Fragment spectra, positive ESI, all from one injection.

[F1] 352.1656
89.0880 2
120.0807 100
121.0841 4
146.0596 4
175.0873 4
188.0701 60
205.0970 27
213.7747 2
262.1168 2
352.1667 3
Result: H-phe-trp-oh, C20H21N3O3, [M+H]+, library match (level 2). SMILES [nH]1cc(CC(NC(=O)C(N)Cc2ccccc2)C(=O)O)c2ccccc12. Belongs to Organic acids and derivatives > Carboxylic acids and derivatives. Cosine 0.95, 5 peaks. Eluted at 3.1 min.
Peaks: 352.1667 = C20H22N3O3+ precursor | 205.0970 = C11H13N2O2+ (*NC(Cc1c[nH]c2ccccc12)C(=O)O) | 188.0701 = C11H10NO2+ (*C(Cc1c[nH]c2ccccc12)C(=O)O) | 175.0873 = C10H11N2O+ | 146.0596 = C9H8NO+ | 120.0807 = C8H10N+ phenylalanine immonium

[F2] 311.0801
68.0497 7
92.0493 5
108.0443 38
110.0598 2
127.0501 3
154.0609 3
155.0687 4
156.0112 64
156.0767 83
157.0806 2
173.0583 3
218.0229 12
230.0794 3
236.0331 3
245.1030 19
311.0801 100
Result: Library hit: Sulfadimethoxine; C12H14N4O4S; [M+H]+; COc1cc(NS(=O)(=O)c2ccc(N)cc2)nc(OC)n1. Ambiguous: Sulfadoxine (COc1ncnc(NS(=O)(=O)c2ccc(N)cc2)c1OC) fits too. (Benzenoids / Benzene and substituted derivatives). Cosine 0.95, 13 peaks. Eluted at 3.6 min.
Peaks: 311.0801 = C12H15N4O4S+ precursor | 245.1030 = C12H13N4O2+ (H2O2S lost) | 218.0229 = C6H8N3O4S+ (C6H7N lost) | 156.0767 = C6H10N3O2+ | 156.0112 = C6H6NO2S+ | 154.0609 = C6H8N3O2+ | 127.0501 = C5H7N2O2+ | 110.0598 = C6H8NO+ | 108.0443 = C6H6NO+ | 92.0493 = C6H6N+

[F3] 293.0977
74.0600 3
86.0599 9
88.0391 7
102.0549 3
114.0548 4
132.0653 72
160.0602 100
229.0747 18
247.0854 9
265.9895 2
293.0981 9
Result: Putatively EDTA (C10H16N2O8, [M+H]+): O=C(O)CN(CCN(CC(=O)O)CC(=O)O)CC(=O)O. (Carboxylic acids and derivatives). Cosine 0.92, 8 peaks. Eluted at 3.2 min.
Peaks: 293.0981 = C10H17N2O8+ precursor | 160.0602 = C6H10NO4+ (*CCN(CC(=O)O)CC(=O)O) | 132.0653 = C5H10NO3+ | 114.0548 = C5H8NO2+ | 102.0549 = C4H8NO2+ | 88.0391 = C3H6NO2+ | 86.0599 = C4H8NO+ | 74.0600 = C3H8NO+

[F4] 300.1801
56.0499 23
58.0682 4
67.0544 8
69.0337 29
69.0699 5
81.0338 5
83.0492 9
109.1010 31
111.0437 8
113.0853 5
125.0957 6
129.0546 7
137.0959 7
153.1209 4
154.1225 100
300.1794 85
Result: The ion is C15H26NO5+. (p = 1.00). Eluted at 3.0 min.
Peaks: 300.1794 = C15H26NO5+ precursor | 154.1225 = C9H16NO+ | 137.0959 = C9H13O+ | 129.0546 = C6H9O3+ | 125.0957 = C8H13O+ | 111.0437 = C6H7O2+ | 109.1010 = C8H13+ | 83.0492 = C5H7O+ | 81.0338 = C5H5O+ | 69.0699 = C5H9+ | 69.0337 = C4H5O+ | 67.0544 = C5H7+ | 56.0499 = C3H6N+

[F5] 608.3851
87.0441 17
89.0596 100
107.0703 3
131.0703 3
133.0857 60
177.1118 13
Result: C26H54O14, seen as [M+NH4]+; assigned to HO-PEG13-OH, OCCOCCOCCOCCOCCOCCOCCOCCOCCOCCOCCOCCOCCO. Likely class: Organooxygen compounds. (p = 0.97). Eluted at 3.0 min.
Peaks: 177.1118 = C8H17O4+ (*CCOCCOCCOCCO) | 133.0857 = C6H13O3+ (*CCOCCOCCO) | 89.0596 = C4H9O2+ (*CCOCCO) | 87.0441 = C4H7O2+
Possible structures for C26H54O14 [M+NH4]+ (probability): HO-PEG13-OH, OCCOCCOCCOCCOCCOCCOCCOCCOCCOCCOCCOCCOCCO (0.97) | other (0.03)

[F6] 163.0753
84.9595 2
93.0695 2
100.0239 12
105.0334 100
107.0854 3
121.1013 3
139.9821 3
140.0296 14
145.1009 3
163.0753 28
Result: The ion is C10H11O2+. (p = 0.94). Eluted at 4.2 min.
Peaks: 163.0753 = C10H11O2+ precursor | 105.0334 = C7H5O+ (C3H6O lost)
Possible structures (probability): 3-hydroxypropyl benzoate, O=C(OCCCO)c1ccccc1 as [M+H-H2O]+ (0.05) | Benzoylacetone, CC(=O)CC(=O)c1ccccc1 as [M+H]+ (0.05) | Allyl benzoate, C=CCOC(=O)c1ccccc1 as [M+H]+ (0.04) | other (0.86)

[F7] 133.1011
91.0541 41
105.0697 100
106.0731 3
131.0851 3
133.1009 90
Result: The ion is C10H13+. (p = 1.00). Eluted at 3.7 min.
Peaks: 133.1009 = C10H13+ precursor | 105.0697 = C8H9+ (C2H4 lost) | 91.0541 = C7H7+ (C3H6 lost)

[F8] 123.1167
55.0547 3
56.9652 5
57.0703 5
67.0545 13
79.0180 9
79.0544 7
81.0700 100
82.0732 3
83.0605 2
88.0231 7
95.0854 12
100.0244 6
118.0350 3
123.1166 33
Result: The ion is C9H15+. (p = 1.00). Eluted at 3.7 min.
Peaks: 123.1166 = C9H15+ precursor | 95.0854 = C7H11+ (C2H4 lost) | 81.0700 = C6H9+ (C3H6 lost) | 79.0544 = C6H7+ (C3H8 lost) | 67.0545 = C5H7+ (C4H8 lost) | 57.0703 = C4H9+ (C5H6 lost)

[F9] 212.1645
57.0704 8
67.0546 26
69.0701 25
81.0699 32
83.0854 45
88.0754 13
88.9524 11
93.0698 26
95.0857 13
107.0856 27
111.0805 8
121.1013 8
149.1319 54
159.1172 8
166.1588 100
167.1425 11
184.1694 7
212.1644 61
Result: The ion is C12H22NO2+. (p = 1.00). Eluted at 3.9 min.
Peaks: 212.1644 = C12H22NO2+ precursor | 184.1694 = C11H22NO+ (CO lost) | 167.1425 = C11H19O+ (CH3NO lost) | 166.1588 = C11H20N+ (CH2O2 lost) | 159.1172 = C12H15+ (2 H2O + NH3 lost) | 149.1319 = C11H17+ (CH5NO2 lost) | 121.1013 = C9H13+ (C3H9NO2 lost) | 111.0805 = C7H11O+ | 107.0856 = C8H11+ | 95.0857 = C7H11+ | 93.0698 = C7H9+ | 88.0754 = C4H10NO+ | 83.0854 = C6H11+ | 81.0699 = C6H9+ | 69.0701 = C5H9+ | 67.0546 = C5H7+ | 57.0704 = C4H9+

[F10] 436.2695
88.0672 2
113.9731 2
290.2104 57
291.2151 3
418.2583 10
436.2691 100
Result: Ion C24H38NO6+, likely [M+H]+ of C24H37NO6; structure open. (p = 0.76). Eluted at 4.0 min.
Peaks: 436.2691 = C24H38NO6+ precursor | 418.2583 = C24H36NO5+ (H2O lost) | 290.2104 = C18H28NO2+

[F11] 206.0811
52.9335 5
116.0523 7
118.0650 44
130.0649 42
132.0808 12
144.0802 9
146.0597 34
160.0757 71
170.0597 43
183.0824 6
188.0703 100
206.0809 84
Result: Neutral formula C11H11NO3 ([M+H]+); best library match Indolelactic acid, SMILES O=C(O)C(O)Cc1c[nH]c2ccccc12. No standard was run, so an isomer is possible. Compound class: Organoheterocyclic compounds > Indoles and derivatives. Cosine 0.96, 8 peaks. Eluted at 2.8 min.
Peaks: 206.0809 = C11H12NO3+ precursor | 188.0703 = C11H10NO2+ (H2O lost) | 170.0597 = C11H8NO+ (2 H2O lost) | 160.0757 = C10H10NO+ (CH2O2 lost) | 146.0597 = C9H8NO+ (C2H4O2 lost) | 144.0802 = C10H10N+ (CH2O3 lost) | 132.0808 = C9H10N+ (*Cc1c[nH]c2ccccc12) | 130.0649 = C9H8N+ indolylmethyl (quinolinium) | 118.0650 = C8H8N+ (*c1c[nH]c2ccccc12)

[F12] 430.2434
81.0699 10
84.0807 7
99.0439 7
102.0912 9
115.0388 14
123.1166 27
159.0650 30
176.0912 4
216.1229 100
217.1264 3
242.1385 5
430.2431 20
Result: The ion is C21H36NO8+. Likely class: Carboxylic acids and derivatives. (p = 0.99). Eluted at 3.1 min.
Peaks: 430.2431 = C21H36NO8+ precursor | 242.1385 = C12H20NO4+ | 216.1229 = C10H18NO4+ | 176.0912 = C7H14NO4+ | 159.0650 = C7H11O4+ | 123.1166 = C9H15+ | 115.0388 = C5H7O3+ | 102.0912 = C5H12NO+ | 99.0439 = C5H7O2+ | 84.0807 = C5H10N+ | 81.0699 = C6H9+

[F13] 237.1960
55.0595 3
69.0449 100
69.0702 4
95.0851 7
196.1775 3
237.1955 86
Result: Ion C14H25N2O+, likely [M+H]+ of C14H24N2O; structure open. (p = 0.98). Eluted at 4.0 min.
Peaks: 237.1955 = C14H25N2O+ precursor | 95.0851 = C7H11+ | 69.0702 = C5H9+ | 69.0449 = C3H5N2+

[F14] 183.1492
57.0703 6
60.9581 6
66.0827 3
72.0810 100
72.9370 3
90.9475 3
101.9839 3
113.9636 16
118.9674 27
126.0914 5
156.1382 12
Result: The ion is C10H19N2O+. (p = 1.00). Eluted at 3.4 min.
Peaks: 156.1382 = C9H18NO+ (HCN lost) | 126.0914 = C7H12NO+ (C3H7N lost) | 72.0810 = C4H10N+ | 57.0703 = C4H9+

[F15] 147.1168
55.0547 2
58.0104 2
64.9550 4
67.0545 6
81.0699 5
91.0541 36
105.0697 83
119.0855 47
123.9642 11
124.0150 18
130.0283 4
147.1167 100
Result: The ion is C11H15+. (p = 1.00). Eluted at 4.2 min.
Peaks: 147.1167 = C11H15+ precursor | 119.0855 = C9H11+ (C2H4 lost) | 105.0697 = C8H9+ (C3H6 lost) | 91.0541 = C7H7+ (C4H8 lost) | 81.0699 = C6H9+ (C5H6 lost) | 67.0545 = C5H7+ (C6H8 lost)

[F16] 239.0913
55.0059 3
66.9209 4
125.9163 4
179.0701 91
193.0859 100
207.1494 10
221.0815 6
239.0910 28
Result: Ion C12H15O5+, likely [M+H]+ of C12H14O5; structure open. (p = 0.96). Eluted at 3.1 min.
Peaks: 239.0910 = C12H15O5+ precursor | 221.0815 = C12H13O4+ (H2O lost) | 193.0859 = C11H13O3+ (CH2O2 lost) | 179.0701 = C10H11O3+ (C2H4O2 lost)
Possible structures for C12H14O5 [M+H]+ (probability): 3-carboxy-4-methyl-5-propylene-2-furanpropanoic acid, CC=Cc1oc(CCC(=O)O)c(C(=O)O)c1C (0.19) | 3,4-dimethyl-5-carboxyethyl-2-furanacrylic acid, Cc1c(C=CC(=O)O)oc(CCC(=O)O)c1C (0.14) | CC1=CC(=O)C(CC(=O)O)(CC(=O)O)C(C)=C1 (0.04) | CC1=CC=C(C)C(CC(=O)O)(CC(=O)O)C1=O (0.03) | other (0.60)

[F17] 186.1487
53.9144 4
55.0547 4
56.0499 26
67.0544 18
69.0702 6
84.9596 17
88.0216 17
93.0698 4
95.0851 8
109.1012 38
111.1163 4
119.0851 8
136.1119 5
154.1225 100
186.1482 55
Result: Ion C10H20NO2+, likely [M+H]+ of C10H19NO2; structure open. (p = 0.95). Eluted at 3.3 min.
Peaks: 186.1482 = C10H20NO2+ precursor | 154.1225 = C9H16NO+ (CH4O lost) | 136.1119 = C9H14N+ (CH6O2 lost) | 119.0851 = C9H11+ (CH9NO2 lost) | 111.1163 = C8H15+ (C2H5NO2 lost) | 109.1012 = C8H13+ (C2H7NO2 lost) | 95.0851 = C7H11+ (C3H9NO2 lost) | 93.0698 = C7H9+ (C3H11NO2 lost) | 69.0702 = C5H9+ | 67.0544 = C5H7+ | 56.0499 = C3H6N+ | 55.0547 = C4H7+
Possible structures for C10H19NO2 [M+H]+ (probability): methyl 2-[1-(aminomethyl)cyclohexyl]acetate, COC(=O)CC1(CN)CCCCC1 (0.50) | other (0.50)

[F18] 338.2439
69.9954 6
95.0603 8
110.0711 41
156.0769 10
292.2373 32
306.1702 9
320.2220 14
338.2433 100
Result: Ion C18H32N3O3+, likely [M+H]+ of C18H31N3O3; structure open. Likely class: Carboxylic acids and derivatives. (p = 0.96). Eluted at 3.7 min.
Peaks: 338.2433 = C18H32N3O3+ precursor | 292.2373 = C17H30N3O+ (CH2O2 lost) | 156.0769 = C6H10N3O2+ | 110.0711 = C5H8N3+ | 95.0603 = C5H7N2+
Possible structures for C18H31N3O3 [M+H]+ (probability): 2-(dodecanoylamino)-3-(1H-imidazol-5-yl)propanoic acid, CCCCCCCCCCCC(=O)NC(Cc1cnc[nH]1)C(=O)O (0.26) | other (0.74)

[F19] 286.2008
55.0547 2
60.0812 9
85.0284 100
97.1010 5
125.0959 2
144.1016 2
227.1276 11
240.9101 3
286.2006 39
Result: The ion is C15H28NO4+. Likely class: Fatty Acyls. (p = 1.00). Eluted at 3.4 min.
Peaks: 286.2006 = C15H28NO4+ precursor | 227.1276 = C12H19O4+ (C3H9N lost) | 97.1010 = C7H13+ | 85.0284 = C4H5O2+ | 60.0812 = C3H10N+

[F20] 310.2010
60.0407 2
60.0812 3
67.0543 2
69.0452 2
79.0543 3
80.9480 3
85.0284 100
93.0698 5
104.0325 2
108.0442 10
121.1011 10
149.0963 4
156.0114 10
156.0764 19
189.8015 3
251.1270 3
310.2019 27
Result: Fragments are those of a acylcarnitine. Mass fits CAR 10:3, C17H27NO4, as [M+H]+. Eluted at 3.9 min.
Peaks: 310.2019 = C17H28NO4+ precursor | 121.1011 = C9H13+ | 108.0442 = C6H6NO+ | 93.0698 = C7H9+ | 85.0284 = C4H5O2+

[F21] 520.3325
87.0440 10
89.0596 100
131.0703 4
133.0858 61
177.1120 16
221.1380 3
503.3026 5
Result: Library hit: undecaethylene glycol; C22H46O12; [M+NH4]+; C(COCCOCCOCCOCCO)OCCOCCOCCOCCOCCOCCO. Isomers are not excluded. Compound class: Organooxygen compounds. Eluted at 2.9 min.
Peaks: 221.1380 = C10H21O5+ (*CCOCCOCCOCCOCCO) | 177.1120 = C8H17O4+ (*CCOCCOCCOCCO) | 133.0858 = C6H13O3+ (*CCOCCOCCO) | 131.0703 = C6H11O3+ | 89.0596 = C4H9O2+ (*CCOCCO) | 87.0440 = C4H7O2+

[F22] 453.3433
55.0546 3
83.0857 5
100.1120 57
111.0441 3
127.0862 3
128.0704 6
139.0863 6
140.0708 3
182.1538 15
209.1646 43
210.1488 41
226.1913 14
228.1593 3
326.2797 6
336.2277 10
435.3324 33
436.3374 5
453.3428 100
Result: The ion is C24H45N4O4+. Likely class: Lactams. (p = 1.00). Eluted at 3.0 min.
Peaks: 453.3428 = C24H45N4O4+ precursor | 435.3324 = C24H43N4O3+ (H2O lost) | 336.2277 = C18H30N3O3+ | 326.2797 = C18H36N3O2+ | 228.1593 = C12H22NO3+ | 226.1913 = C12H24N3O+ | 210.1488 = C12H20NO2+ | 209.1646 = C12H21N2O+ | 182.1538 = C11H20NO+ | 140.0708 = C7H10NO2+ | 139.0863 = C7H11N2O+ | 128.0704 = C6H10NO2+ | 127.0862 = C6H11N2O+ | 111.0441 = C6H7O2+ | 100.1120 = C6H14N+ | 83.0857 = C6H11+ | 55.0546 = C4H7+

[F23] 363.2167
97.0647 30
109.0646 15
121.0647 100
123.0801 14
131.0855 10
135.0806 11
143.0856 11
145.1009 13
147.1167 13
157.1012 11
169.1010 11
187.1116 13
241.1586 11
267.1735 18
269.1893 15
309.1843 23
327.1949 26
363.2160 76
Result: Level 2: Hydrocortisone | C21H30O5 | [M+H]+ | CC12CCC(=O)C=C1CCC1C2C(O)CC2(C)C1CCC2(O)C(=O)CO No standard was run, so an isomer is possible. (Lipids and lipid-like molecules / Steroids and steroid derivatives). Eluted at 3.8 min.
Peaks: 363.2160 = C21H31O5+ precursor | 327.1949 = C21H27O3+ (2 H2O lost) | 309.1843 = C21H25O2+ (3 H2O lost) | 269.1893 = C19H25O+ (C2H6O4 lost) | 267.1735 = C19H23O+ (C2H8O4 lost) | 241.1586 = C17H21O+ | 187.1116 = C13H15O+ | 169.1010 = C13H13+ | 157.1012 = C12H13+ | 147.1167 = C11H15+ | 145.1009 = C11H13+ | 143.0856 = C11H11+ | 135.0806 = C9H11O+ | 131.0855 = C10H11+ | 123.0801 = C8H11O+ | 121.0647 = C8H9O+ | 109.0646 = C7H9O+ | 97.0647 = C6H9O+

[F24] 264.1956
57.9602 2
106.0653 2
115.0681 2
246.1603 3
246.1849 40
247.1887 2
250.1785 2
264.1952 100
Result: Ion C16H26NO2+, likely [M+H]+ of C16H25NO2; structure open. (p = 0.79). Eluted at 3.4 min.
Peaks: 264.1952 = C16H26NO2+ precursor | 246.1849 = C16H24NO+ (H2O lost) | 106.0653 = C7H8N+
Possible structures for C16H25NO2 [M+H]+ (probability): Fawcettimine, CC1CC2CC(=O)C3CCCN4CCCC23C4(O)C1 (0.16) | Lycodoline, CC1CC2CC(=O)C3CCCN4CCCC2(O)C34C1 (0.12) | CC1CC2CC3OC24C(O)CCN2CCCC3C24C1 (0.09) | other (0.63)

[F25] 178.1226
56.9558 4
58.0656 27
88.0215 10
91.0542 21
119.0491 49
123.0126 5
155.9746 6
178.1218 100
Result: The ion is C11H16NO+. (p = 1.00). Eluted at 2.9 min.
Peaks: 178.1218 = C11H16NO+ precursor | 119.0491 = C8H7O+ (C3H9N lost) | 91.0542 = C7H7+ (C4H9NO lost) | 58.0656 = C3H8N+
Possible structures for C11H16NO [M]+ (probability): (3-formylphenyl)methyl-trimethylazanium, C[N+](C)(C)Cc1cccc(C=O)c1 (0.34) | (2-formylphenyl)methyl-trimethylazanium, C[N+](C)(C)Cc1ccccc1C=O (0.27) | trimethyl(phenacyl)azanium, C[N+](C)(C)CC(=O)c1ccccc1 (0.16) | (4-formylphenyl)methyl-trimethylazanium, C[N+](C)(C)Cc1ccc(C=O)cc1 (0.04) | other (0.19)

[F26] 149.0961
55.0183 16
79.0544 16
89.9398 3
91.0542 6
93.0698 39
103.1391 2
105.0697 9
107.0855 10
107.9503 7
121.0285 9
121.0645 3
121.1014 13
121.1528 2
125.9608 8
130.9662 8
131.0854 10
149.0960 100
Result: The ion is C10H13O+. (p = 1.00). Eluted at 2.9 min.
Peaks: 149.0960 = C10H13O+ precursor | 131.0854 = C10H11+ (H2O lost) | 121.1014 = C9H13+ (CO lost) | 121.0645 = C8H9O+ (C2H4 lost) | 107.0855 = C8H11+ (C2H2O lost) | 105.0697 = C8H9+ (C2H4O lost) | 93.0698 = C7H9+ (C3H4O lost) | 91.0542 = C7H7+ (C3H6O lost) | 79.0544 = C6H7+ (C4H6O lost) | 55.0183 = C3H3O+ (C7H10 lost)

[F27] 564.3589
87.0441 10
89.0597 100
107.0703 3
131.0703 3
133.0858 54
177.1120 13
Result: Level 3: C24H50O13 | [M+NH4]+ | dodecaethylene glycol or isomer | OCCOCCOCCOCCOCCOCCOCCOCCOCCOCCOCCOCCO. Class: Organic oxygen compounds / Organooxygen compounds. Eluted at 2.9 min.
Peaks: 177.1120 = C8H17O4+ | 133.0858 = C6H13O3+ | 131.0703 = C6H11O3+ | 89.0597 = C4H9O2+ | 87.0441 = C4H7O2+

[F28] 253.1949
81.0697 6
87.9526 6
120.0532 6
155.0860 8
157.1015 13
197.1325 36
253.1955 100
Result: The ion is C19H25+. (p = 0.97). Eluted at 4.2 min.
Peaks: 253.1955 = C19H25+ precursor | 197.1325 = C15H17+ (C4H8 lost) | 157.1015 = C12H13+ (C7H12 lost) | 155.0860 = C12H11+ (C7H14 lost) | 81.0697 = C6H9+
Possible structures for C19H26O [M+H-H2O]+ (probability): CC12CCC(O)CC1=CC=C1C2=CCC2(C)CCCC12 (0.09) | C=C1CCCC2(C)c3ccc(C(C)(C)O)cc3CCC12 (in silico) (0.03) | other (0.88)

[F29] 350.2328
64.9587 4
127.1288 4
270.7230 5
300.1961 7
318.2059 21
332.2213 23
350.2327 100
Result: Ion C20H32NO4+, likely [M+H]+ of C20H31NO4; structure open. (p = 0.86). Eluted at 3.8 min.
Peaks: 350.2327 = C20H32NO4+ precursor | 332.2213 = C20H30NO3+ (H2O lost) | 318.2059 = C19H28NO3+ (CH4O lost) | 300.1961 = C19H26NO2+ (CH6O2 lost)

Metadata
Organism or sample type: Homo sapiens
Instrument: Q Exactive
Preparation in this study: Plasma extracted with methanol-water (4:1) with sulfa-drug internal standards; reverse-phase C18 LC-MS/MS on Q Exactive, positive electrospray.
Sample: sampling clock time: 5:20; material: blood plasma; extract: methanol-water (4:1); clinical group: sleep deprivation; time: Visit1; method: C18 positive mode Q Exactive
Data set: ONR Primary - Human-Plasma
Accession: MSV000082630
